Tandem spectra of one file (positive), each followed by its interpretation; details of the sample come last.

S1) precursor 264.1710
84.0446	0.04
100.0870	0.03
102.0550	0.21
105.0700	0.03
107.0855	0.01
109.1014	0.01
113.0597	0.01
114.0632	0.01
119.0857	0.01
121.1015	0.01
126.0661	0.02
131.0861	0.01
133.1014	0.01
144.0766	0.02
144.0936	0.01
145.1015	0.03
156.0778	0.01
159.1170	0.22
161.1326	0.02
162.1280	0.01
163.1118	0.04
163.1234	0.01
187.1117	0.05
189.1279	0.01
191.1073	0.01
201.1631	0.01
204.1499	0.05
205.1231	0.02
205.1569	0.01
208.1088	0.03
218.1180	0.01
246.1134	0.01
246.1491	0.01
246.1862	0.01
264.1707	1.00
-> The ion is C14H22N3O2+. Another ion of the same compound would help confirm this. Retention 5.1 min.
Annotated peaks: 264.1707 precursor; 208.1088 C10H14N3O2+ loss of C4H8; 205.1231 C13H17O2+ loss of CH5N3; 204.1499 C12H18N3+ loss of C2H4O2; 187.1117 C13H15O+ loss of CH7N3O; 163.1234 C10H15N2+; 163.1118 C11H15O+; 161.1326 C12H17+; 159.1170 C12H15+; 145.1015 C11H13+; 144.0766 C5H10N3O2+; 131.0861 C10H11+; 126.0661 C5H8N3O+; 121.1015 C9H13+; 113.0597 C6H9O2+; 105.0700 C8H9+; 102.0550 C4H8NO2+; 100.0870 C4H10N3+; 84.0446 C4H6NO+

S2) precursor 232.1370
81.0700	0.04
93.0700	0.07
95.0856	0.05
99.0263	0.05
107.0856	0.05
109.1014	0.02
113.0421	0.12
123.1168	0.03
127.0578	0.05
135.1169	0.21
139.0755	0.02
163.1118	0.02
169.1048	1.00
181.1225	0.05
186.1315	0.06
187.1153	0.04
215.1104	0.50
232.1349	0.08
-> The ion is C11H22NO2S+. Class: Carboxylic acids and derivatives. Retention 5.1 min.
Annotated peaks: 232.1349 precursor; 215.1104 C11H19O2S+ loss of NH3; 187.1153 C10H19OS+ loss of CH3NO; 186.1315 C10H20NS+ loss of CH2O2; 181.1225 C11H17O2+ loss of H5NS; 169.1048 C10H17S+ loss of CH5NO2; 135.1169 C10H15+ loss of CH7NO2S; 127.0578 C7H11S+; 113.0421 C6H9S+; 107.0856 C8H11+; 99.0263 C5H7S+; 95.0856 C7H11+; 93.0700 C7H9+; 81.0700 C6H9+

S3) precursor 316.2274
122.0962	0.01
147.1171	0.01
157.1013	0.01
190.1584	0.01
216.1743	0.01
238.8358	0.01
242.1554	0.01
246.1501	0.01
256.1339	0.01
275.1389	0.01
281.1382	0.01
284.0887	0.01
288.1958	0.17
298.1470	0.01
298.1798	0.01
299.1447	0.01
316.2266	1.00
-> The ion is C20H30NO2+. Retention 5.2 min.
Annotated peaks: 316.2266 precursor; 288.1958 C18H26NO2+ loss of C2H4; 246.1501 C15H20NO2+ loss of C5H10; 216.1743 C15H22N+; 190.1584 C13H20N+; 122.0962 C8H12N+
Structure candidates for C20H30NO2 [M]+, most likely first: CC[N+]1(C)CCC(OC(=O)C(c2ccccc2)C2CCCC2)C1 12%; 4,8-diethoxy-1,3-dimethyl-2-pentylcyclohepta[c]pyrrol-2-ium, CCCCC[n+]1c(C)c2c(OCC)cccc(OCC)c-2c1C 4%; none of these 84%

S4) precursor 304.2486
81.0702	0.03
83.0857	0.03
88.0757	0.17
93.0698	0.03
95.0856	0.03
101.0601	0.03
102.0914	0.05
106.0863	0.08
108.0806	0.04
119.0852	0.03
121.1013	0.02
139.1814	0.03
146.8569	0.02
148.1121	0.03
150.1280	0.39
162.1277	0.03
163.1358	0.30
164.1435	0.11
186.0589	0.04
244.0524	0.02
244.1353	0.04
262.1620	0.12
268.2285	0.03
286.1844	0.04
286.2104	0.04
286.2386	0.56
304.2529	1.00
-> The ion is C16H34NO4+. Retention 5.6 min.
Annotated peaks: 286.2386 C16H32NO3+ loss of H2O; 268.2285 C16H30NO2+ loss of 2 H2O; 164.1435 C11H18N+; 163.1358 C11H17N+•; 162.1277 C11H16N+; 150.1280 C10H16N+; 148.1121 C10H14N+; 119.0852 C9H11+; 108.0806 C7H10N+; 106.0863 C4H12NO2+; 102.0914 C5H12NO+; 101.0601 C5H9O2+; 95.0856 C7H11+; 93.0698 C7H9+; 88.0757 C4H10NO+; 83.0857 C6H11+; 81.0702 C6H9+

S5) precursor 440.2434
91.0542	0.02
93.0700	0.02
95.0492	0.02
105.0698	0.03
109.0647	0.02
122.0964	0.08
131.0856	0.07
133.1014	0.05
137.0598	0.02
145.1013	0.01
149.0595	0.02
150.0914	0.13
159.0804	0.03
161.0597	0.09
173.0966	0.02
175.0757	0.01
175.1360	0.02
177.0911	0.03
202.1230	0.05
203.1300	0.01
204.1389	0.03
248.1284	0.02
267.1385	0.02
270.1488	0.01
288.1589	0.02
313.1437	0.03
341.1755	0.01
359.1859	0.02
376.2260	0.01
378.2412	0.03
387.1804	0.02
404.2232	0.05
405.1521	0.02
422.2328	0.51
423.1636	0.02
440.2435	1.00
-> The ion is C26H34NO5+. Retention 5.7 min.
Annotated peaks: 440.2435 precursor; 422.2328 C26H32NO4+ loss of H2O; 404.2232 C26H30NO3+ loss of 2 H2O; 313.1437 C19H21O4+; 288.1589 C17H22NO3+; 204.1389 C13H18NO+; 202.1230 C13H16NO+; 177.0911 C11H13O2+; 161.0597 C10H9O2+; 159.0804 C11H11O+; 150.0914 C9H12NO+; 133.1014 C10H13+; 131.0856 C10H11+; 122.0964 C8H12N+; 105.0698 C8H9+; 95.0492 C6H7O+

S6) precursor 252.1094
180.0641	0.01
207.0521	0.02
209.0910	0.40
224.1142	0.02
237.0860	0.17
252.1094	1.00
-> Best ion formula, uncertain: C10H14N5O3+. Retention 6.0 min.
Annotated peaks: 252.1094 precursor; 237.0860 C9H11N5O3+•; 224.1142 C9H14N5O2+ loss of CO; 209.0910 C8H11N5O2+•; 207.0521 C8H7N4O3+ loss of C2H7N

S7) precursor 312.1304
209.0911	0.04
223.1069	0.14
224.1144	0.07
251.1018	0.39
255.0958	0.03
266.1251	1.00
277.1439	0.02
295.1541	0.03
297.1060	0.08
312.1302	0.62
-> Best ion formula, uncertain: C12H18N5O5+. Retention 6.4 min.
Annotated peaks: 312.1302 precursor; 266.1251 C11H16N5O3+ loss of CH2O2; 224.1144 C9H14N5O2+ loss of C3H4O3; 223.1069 C9H13N5O2+•

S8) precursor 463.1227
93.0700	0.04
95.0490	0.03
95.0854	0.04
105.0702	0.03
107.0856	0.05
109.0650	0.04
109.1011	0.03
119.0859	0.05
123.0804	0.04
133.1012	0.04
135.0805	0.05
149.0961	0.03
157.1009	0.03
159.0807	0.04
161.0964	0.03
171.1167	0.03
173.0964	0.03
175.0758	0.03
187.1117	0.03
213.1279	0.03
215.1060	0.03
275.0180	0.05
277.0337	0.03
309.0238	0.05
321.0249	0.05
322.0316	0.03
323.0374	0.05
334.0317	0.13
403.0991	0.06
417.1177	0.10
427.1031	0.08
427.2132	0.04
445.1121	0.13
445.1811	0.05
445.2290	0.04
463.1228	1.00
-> The ion is best explained as C22H23O11+. Retention 6.9 min.
Annotated peaks: 463.1228 precursor; 445.1121 C22H21O10+ loss of H2O; 427.1031 C22H19O9+ loss of 2 H2O; 417.1177 C21H21O9+ loss of CH2O2; 334.0317 C15H10O9+•; 322.0316 C14H10O9+•; 321.0249 C14H9O9+; 309.0238 C13H9O9+; 277.0337 C13H9O7+; 275.0180 C13H7O7+; 215.1060 C14H15O2+; 213.1279 C15H17O+; 187.1117 C13H15O+; 175.0758 C11H11O2+; 173.0964 C12H13O+; 171.1167 C13H15+; 161.0964 C11H13O+; 159.0807 C11H11O+; 157.1009 C12H13+; 149.0961 C10H13O+; 135.0805 C9H11O+; 133.1012 C10H13+; 123.0804 C8H11O+; 119.0859 C9H11+; 109.1011 C8H13+; 109.0650 C7H9O+; 107.0856 C8H11+; 105.0702 C8H9+; 95.0854 C7H11+; 95.0490 C6H7O+; 93.0700 C7H9+

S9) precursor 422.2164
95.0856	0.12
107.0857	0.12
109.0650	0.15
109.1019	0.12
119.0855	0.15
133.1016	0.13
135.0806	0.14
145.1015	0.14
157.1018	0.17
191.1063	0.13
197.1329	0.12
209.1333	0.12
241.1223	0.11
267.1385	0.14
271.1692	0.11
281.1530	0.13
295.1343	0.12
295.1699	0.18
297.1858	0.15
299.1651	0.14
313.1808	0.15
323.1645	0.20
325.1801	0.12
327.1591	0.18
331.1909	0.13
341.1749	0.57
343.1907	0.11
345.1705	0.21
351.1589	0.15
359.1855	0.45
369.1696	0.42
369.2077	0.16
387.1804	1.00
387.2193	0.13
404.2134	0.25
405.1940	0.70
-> Likely formula C22H28O7 ([M+NH4]+, ion C22H32NO7+). Retention 7.0 min.
Annotated peaks: 387.1804 C22H27O6+ loss of H2O + NH3; 369.1696 C22H25O5+ loss of 2 H2O + NH3; 359.1855 C21H27O5+ loss of CH5NO2; 351.1589 C22H23O4+ loss of H9NO3; 345.1705 C20H25O5+ loss of C2H7NO2; 343.1907 C21H27O4+ loss of CH5NO3; 341.1749 C21H25O4+ loss of CH7NO3; 331.1909 C20H27O4+ loss of C2H5NO3; 327.1591 C20H23O4+ loss of C2H9NO3; 325.1801 C21H25O3+ loss of CH7NO4; 323.1645 C21H23O3+ loss of CH9NO4; 313.1808 C20H25O3+; 299.1651 C19H23O3+; 297.1858 C20H25O2+; 295.1699 C20H23O2+; 295.1343 C19H19O3+; 281.1530 C19H21O2+; 271.1692 C18H23O2+; 241.1223 C16H17O2+; 209.1333 C16H17+; 197.1329 C15H17+; 191.1063 C12H15O2+; 157.1018 C12H13+; 145.1015 C11H13+; 135.0806 C9H11O+; 133.1016 C10H13+; 119.0855 C9H11+; 109.1019 C8H13+; 109.0650 C7H9O+; 107.0857 C8H11+; 95.0856 C7H11+

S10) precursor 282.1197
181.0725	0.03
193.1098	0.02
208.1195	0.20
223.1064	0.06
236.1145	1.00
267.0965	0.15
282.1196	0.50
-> Likely formula C11H15N5O4 ([M+H]+, ion C11H16N5O4+). Retention 7.0 min.
Annotated peaks: 282.1196 precursor; 267.0965 C10H13N5O4+•; 236.1145 C10H14N5O2+ loss of CH2O2; 208.1195 C9H14N5O+ loss of C2H2O3

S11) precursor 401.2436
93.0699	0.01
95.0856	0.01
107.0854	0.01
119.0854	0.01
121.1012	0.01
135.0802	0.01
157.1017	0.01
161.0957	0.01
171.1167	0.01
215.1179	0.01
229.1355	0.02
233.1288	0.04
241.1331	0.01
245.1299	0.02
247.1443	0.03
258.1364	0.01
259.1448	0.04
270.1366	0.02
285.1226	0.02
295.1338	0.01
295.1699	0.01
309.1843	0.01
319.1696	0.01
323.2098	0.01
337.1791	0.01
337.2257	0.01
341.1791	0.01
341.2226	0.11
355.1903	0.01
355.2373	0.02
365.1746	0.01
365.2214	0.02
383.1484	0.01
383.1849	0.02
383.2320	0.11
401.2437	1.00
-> Ion C23H33N2O4+; neutral C23H32N2O4, RDBE 9; structure open. Retention 7.1 min.
Annotated peaks: 401.2437 precursor; 383.2320 C23H31N2O3+ loss of H2O; 365.2214 C23H29N2O2+ loss of 2 H2O; 355.2373 C22H31N2O2+ loss of CH2O2; 355.1903 C22H27O4+ loss of CH6N2; 341.2226 C21H29N2O2+ loss of C2H4O2; 337.2257 C19H31NO4+•; 337.1791 C22H25O3+ loss of CH8N2O; 319.1696 C22H23O2+ loss of CH10N2O2; 309.1843 C21H25O2+ loss of C2H8N2O2; 295.1699 C20H23O2+; 285.1226 C16H17N2O3+; 270.1366 C16H18N2O2+•; 259.1448 C15H19N2O2+; 258.1364 C15H18N2O2+•; 247.1443 C14H19N2O2+; 241.1331 C15H17N2O+; 233.1288 C13H17N2O2+; 215.1179 C13H15N2O+; 171.1167 C13H15+; 161.0957 C11H13O+; 157.1017 C12H13+; 135.0802 C9H11O+; 121.1012 C9H13+; 119.0854 C9H11+; 107.0854 C8H11+; 95.0856 C7H11+; 93.0699 C7H9+

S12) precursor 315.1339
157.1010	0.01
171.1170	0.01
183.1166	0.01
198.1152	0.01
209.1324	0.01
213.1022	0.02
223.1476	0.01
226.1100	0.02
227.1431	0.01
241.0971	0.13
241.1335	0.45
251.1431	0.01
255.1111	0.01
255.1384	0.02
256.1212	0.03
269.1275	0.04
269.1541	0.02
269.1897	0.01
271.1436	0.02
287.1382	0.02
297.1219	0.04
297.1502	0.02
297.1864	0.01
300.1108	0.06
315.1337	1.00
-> Likely formula C17H18N2O4 ([M+H]+, ion C17H19N2O4+). Retention 7.5 min.
Annotated peaks: 315.1337 precursor; 300.1108 C16H16N2O4+•; 271.1436 C16H19N2O2+ loss of CO2; 269.1275 C16H17N2O2+ loss of CH2O2; 241.1335 C15H17N2O+ loss of C2H2O3; 241.0971 C14H13N2O2+ loss of C3H6O2; 213.1022 C13H13N2O+

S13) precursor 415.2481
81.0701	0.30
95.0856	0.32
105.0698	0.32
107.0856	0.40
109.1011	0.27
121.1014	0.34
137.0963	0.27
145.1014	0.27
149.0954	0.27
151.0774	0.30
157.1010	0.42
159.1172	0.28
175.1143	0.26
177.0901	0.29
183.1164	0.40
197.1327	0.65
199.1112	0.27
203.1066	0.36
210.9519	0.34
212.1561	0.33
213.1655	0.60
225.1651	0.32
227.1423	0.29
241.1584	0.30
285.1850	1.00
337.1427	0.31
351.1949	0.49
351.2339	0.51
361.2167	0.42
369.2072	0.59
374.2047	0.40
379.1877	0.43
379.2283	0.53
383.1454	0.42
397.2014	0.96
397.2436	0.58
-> The ion is C25H35O5+. Retention 8.9 min.
Annotated peaks: 379.2283 C25H31O3+ loss of 2 H2O; 369.2072 C23H29O4+ loss of C2H6O; 361.2167 C25H29O2+ loss of 3 H2O; 351.1949 C23H27O3+ loss of C2H8O2; 285.1850 C19H25O2+; 241.1584 C17H21O+; 227.1423 C16H19O+; 212.1561 C16H20+•; 203.1066 C13H15O2+; 199.1112 C14H15O+; 197.1327 C15H17+; 183.1164 C14H15+; 159.1172 C12H15+; 157.1010 C12H13+; 149.0954 C10H13O+; 145.1014 C11H13+; 137.0963 C9H13O+; 121.1014 C9H13+; 109.1011 C8H13+; 107.0856 C8H11+; 105.0698 C8H9+; 95.0856 C7H11+; 81.0701 C6H9+

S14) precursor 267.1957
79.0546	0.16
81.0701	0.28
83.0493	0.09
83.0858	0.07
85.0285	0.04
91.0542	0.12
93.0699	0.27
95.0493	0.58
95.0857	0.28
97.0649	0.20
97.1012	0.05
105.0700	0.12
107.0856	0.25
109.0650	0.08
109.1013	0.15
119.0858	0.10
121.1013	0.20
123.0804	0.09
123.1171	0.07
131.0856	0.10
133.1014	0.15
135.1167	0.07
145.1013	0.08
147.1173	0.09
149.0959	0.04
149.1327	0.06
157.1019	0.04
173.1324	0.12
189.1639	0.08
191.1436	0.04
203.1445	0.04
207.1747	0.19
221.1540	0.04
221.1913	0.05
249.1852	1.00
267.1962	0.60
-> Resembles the [M+H]+ spectrum of 8-[3-oxo-2-[(E)-pent-2-enyl]cyclopenten-1-yl]octanoic acid (CCC=CCC1=C(CCCCCCCC(=O)O)CCC1=O, m/z 293.2111); the precursor differs by -C2H2. Formula C16H26O3, [M+H]+. The scaffold is a hypothesis. Retention 9.1 min.
Annotated peaks: 267.1962 precursor; 249.1852 C16H25O2+ loss of H2O; 191.1436 C13H19O+ loss of C3H8O2; 173.1324 C13H17+ loss of C3H10O3; 149.1327 C11H17+; 149.0959 C10H13O+; 147.1173 C11H15+; 145.1013 C11H13+; 135.1167 C10H15+; 133.1014 C10H13+; 131.0856 C10H11+; 123.1171 C9H15+; 123.0804 C8H11O+; 121.1013 C9H13+; 119.0858 C9H11+; 109.1013 C8H13+; 109.0650 C7H9O+; 107.0856 C8H11+; 105.0700 C8H9+; 97.0649 C6H9O+; 95.0857 C7H11+; 95.0493 C6H7O+; 93.0699 C7H9+; 91.0542 C7H7+; 83.0858 C6H11+; 83.0493 C5H7O+; 81.0701 C6H9+; 79.0546 C6H7+

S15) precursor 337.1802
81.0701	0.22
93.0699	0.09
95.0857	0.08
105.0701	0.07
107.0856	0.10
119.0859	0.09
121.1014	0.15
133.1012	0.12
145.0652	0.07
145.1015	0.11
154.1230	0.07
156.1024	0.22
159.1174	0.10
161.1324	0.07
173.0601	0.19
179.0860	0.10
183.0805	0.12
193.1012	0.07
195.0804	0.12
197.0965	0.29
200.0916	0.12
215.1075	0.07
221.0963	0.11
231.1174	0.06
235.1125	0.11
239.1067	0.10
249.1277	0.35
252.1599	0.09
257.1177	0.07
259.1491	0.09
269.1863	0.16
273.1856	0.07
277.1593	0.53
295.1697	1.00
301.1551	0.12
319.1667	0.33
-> Best ion formula, uncertain: C22H25O3+. Retention 9.3 min.
Annotated peaks: 295.1697 C20H23O2+ loss of C2H2O; 277.1593 C20H21O+ loss of C2H4O2; 259.1491 C20H19+ loss of C2H6O3; 257.1177 C16H17O3+ loss of C6H8; 249.1277 C18H17O+ loss of C4H8O2; 239.1067 C16H15O2+ loss of C6H10O; 235.1125 C17H15O+; 231.1174 C18H15+; 221.0963 C16H13O+; 215.1075 C14H15O2+; 197.0965 C14H13O+; 195.0804 C14H11O+; 193.1012 C15H13+; 183.0805 C13H11O+; 179.0860 C14H11+; 173.0601 C11H9O2+; 161.1324 C12H17+; 159.1174 C12H15+; 145.1015 C11H13+; 145.0652 C10H9O+; 133.1012 C10H13+; 121.1014 C9H13+; 119.0859 C9H11+; 107.0856 C8H11+; 105.0701 C8H9+; 95.0857 C7H11+; 93.0699 C7H9+; 81.0701 C6H9+

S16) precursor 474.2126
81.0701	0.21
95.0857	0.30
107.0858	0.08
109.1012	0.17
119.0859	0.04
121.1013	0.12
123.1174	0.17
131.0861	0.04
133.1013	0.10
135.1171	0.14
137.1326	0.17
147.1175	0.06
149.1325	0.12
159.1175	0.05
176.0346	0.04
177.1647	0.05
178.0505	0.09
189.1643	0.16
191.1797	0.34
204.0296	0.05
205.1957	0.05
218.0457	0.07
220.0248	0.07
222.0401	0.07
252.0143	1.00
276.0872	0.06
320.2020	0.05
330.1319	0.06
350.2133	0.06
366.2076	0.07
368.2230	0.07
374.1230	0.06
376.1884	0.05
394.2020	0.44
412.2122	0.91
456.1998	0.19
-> The ion is C25H32NO8+. Class: Naphthopyrans. Retention 9.3 min.
Annotated peaks: 412.2122 C24H30NO5+ loss of CH2O3; 394.2020 C24H28NO4+ loss of CH4O4; 374.1230 C19H20NO7+; 368.2230 C23H30NO3+; 366.2076 C23H28NO3+; 350.2133 C23H28NO2+; 320.2020 C22H26NO+; 276.0872 C14H14NO5+; 252.0143 C10H6NO7+; 222.0401 C10H8NO5+; 220.0248 C10H6NO5+; 218.0457 C11H8NO4+; 205.1957 C15H25+; 204.0296 C10H6NO4+; 191.1797 C14H23+; 189.1643 C14H21+; 178.0505 C9H8NO3+; 177.1647 C13H21+; 176.0346 C9H6NO3+; 159.1175 C12H15+; 149.1325 C11H17+; 147.1175 C11H15+; 137.1326 C10H17+; 135.1171 C10H15+; 133.1013 C10H13+; 131.0861 C10H11+; 123.1174 C9H15+; 121.1013 C9H13+; 119.0859 C9H11+; 109.1012 C8H13+; 107.0858 C8H11+; 95.0857 C7H11+; 81.0701 C6H9+

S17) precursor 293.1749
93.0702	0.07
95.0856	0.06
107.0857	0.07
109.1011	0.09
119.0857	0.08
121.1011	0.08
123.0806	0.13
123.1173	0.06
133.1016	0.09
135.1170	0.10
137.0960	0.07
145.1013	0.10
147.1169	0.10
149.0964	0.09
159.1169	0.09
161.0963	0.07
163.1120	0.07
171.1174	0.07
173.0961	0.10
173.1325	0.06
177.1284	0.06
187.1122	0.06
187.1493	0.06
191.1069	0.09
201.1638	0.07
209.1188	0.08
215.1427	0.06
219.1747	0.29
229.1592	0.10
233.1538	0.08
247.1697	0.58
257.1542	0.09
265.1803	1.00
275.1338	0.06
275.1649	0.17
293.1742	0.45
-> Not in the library, but it fragments like Terrecyclic Acid (C=C1C(=O)CC2C3CCC(C(=O)O)C12CC3(C)C) offset by +44.0262 = +C2H4O. So [M+H]+ of C17H24O4. The formula is firmer than the structure. Retention 9.4 min.
Annotated peaks: 293.1742 precursor; 275.1649 C17H23O3+ loss of H2O; 265.1803 C16H25O3+ loss of CO; 257.1542 C17H21O2+ loss of 2 H2O; 247.1697 C16H23O2+ loss of CH2O2; 233.1538 C15H21O2+ loss of C2H4O2; 229.1592 C16H21O+ loss of CH2O2 + H2O; 219.1747 C15H23O+ loss of C2H2O3; 215.1427 C15H19O+ loss of C2H6O3; 191.1069 C12H15O2+; 187.1493 C14H19+; 187.1122 C13H15O+; 177.1284 C12H17O+; 173.0961 C12H13O+; 171.1174 C13H15+; 163.1120 C11H15O+; 161.0963 C11H13O+; 159.1169 C12H15+; 149.0964 C10H13O+; 147.1169 C11H15+; 145.1013 C11H13+; 137.0960 C9H13O+; 135.1170 C10H15+; 133.1016 C10H13+; 123.0806 C8H11O+; 121.1011 C9H13+; 119.0857 C9H11+; 107.0857 C8H11+; 95.0856 C7H11+; 93.0702 C7H9+

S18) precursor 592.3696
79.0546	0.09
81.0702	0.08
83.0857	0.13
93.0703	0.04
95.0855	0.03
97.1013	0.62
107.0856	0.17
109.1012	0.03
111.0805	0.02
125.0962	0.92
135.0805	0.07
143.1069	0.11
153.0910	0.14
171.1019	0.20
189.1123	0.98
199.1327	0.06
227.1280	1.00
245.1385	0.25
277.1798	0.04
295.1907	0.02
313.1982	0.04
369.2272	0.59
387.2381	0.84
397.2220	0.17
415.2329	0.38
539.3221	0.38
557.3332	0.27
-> Likely formula C29H50O11 ([M+NH4]+, ion C29H54NO11+). Retention 9.6 min.
Annotated peaks: 557.3332 C29H49O10+ loss of H2O + NH3; 539.3221 C29H47O9+ loss of 2 H2O + NH3; 415.2329 C21H35O8+; 387.2381 C20H35O7+; 369.2272 C20H33O6+; 277.1798 C17H25O3+; 245.1385 C12H21O5+; 227.1280 C12H19O4+; 199.1327 C11H19O3+; 189.1123 C9H17O4+; 171.1019 C9H15O3+; 153.0910 C9H13O2+; 143.1069 C8H15O2+; 135.0805 C9H11O+; 125.0962 C8H13O+; 107.0856 C8H11+; 97.1013 C7H13+; 93.0703 C7H9+; 83.0857 C6H11+; 81.0702 C6H9+; 79.0546 C6H7+

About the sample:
Source given for the study: environmental samples
Instrument: Q Exactive
Material: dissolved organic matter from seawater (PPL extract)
Extract: solid phase extraction (PPL), methanol
Method: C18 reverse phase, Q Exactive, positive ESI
Dataset: Lab ETNP 2017 and 2018
